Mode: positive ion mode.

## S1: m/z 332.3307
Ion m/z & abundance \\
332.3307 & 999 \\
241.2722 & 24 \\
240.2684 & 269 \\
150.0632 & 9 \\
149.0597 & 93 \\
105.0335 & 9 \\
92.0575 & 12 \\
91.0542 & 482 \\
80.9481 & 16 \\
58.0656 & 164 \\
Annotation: Benzyl-dimethyl-tetradecylammonium, CCCCCCCCCCCCCC[N+](C)(C)Cc1ccccc1 or a close isomer (C23H42N, [M]+). Class: Benzene and substituted derivatives. RT 2.3 min.
Annotated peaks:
  332.3307: C23H42N+ (precursor)
  240.2684: C16H34N+ (C7H8 lost)
  91.0542: C7H7+
  58.0656: C3H8N+
Chance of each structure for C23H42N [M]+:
  Benzyl-dimethyl-tetradecylammonium, CCCCCCCCCCCCCC[N+](C)(C)Cc1ccccc1: 48%
  other: 52%

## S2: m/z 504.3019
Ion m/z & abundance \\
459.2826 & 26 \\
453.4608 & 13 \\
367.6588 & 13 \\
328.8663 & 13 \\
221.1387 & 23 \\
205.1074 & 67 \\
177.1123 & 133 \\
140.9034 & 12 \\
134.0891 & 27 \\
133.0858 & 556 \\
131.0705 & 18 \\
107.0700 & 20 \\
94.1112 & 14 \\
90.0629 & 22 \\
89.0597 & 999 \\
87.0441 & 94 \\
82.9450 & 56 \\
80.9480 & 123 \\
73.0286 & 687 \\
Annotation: Ion C21H46NO12+, likely [M+NH4]+ of C21H42O12; structure open. RT 2.4 min.
Annotated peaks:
  205.1074: C9H17O5+
  177.1123: C8H17O4+
  89.0597: C4H9O2+
  87.0441: C4H7O2+
  73.0286: C3H5O2+

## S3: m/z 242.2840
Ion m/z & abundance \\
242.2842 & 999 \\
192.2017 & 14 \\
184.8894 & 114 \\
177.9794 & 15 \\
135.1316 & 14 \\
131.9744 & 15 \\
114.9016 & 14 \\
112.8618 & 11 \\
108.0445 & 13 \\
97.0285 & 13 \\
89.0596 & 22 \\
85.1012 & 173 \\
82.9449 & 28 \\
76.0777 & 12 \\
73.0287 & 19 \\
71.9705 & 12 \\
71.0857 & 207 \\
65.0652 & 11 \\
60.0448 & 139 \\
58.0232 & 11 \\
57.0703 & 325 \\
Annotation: The ion is C16H36N+. Class: Organonitrogen compounds. RT 2.4 min.
Annotated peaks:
  242.2842: C16H36N+ (precursor)
  85.1012: C6H13+ (C10H23N lost)
  71.0857: C5H11+ (C11H25N lost)
  57.0703: C4H9+ (C12H27N lost)

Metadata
Mass spectrometer: Q Exactive
This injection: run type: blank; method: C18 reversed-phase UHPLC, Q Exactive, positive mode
Dataset: EMP 500 Metabolomics
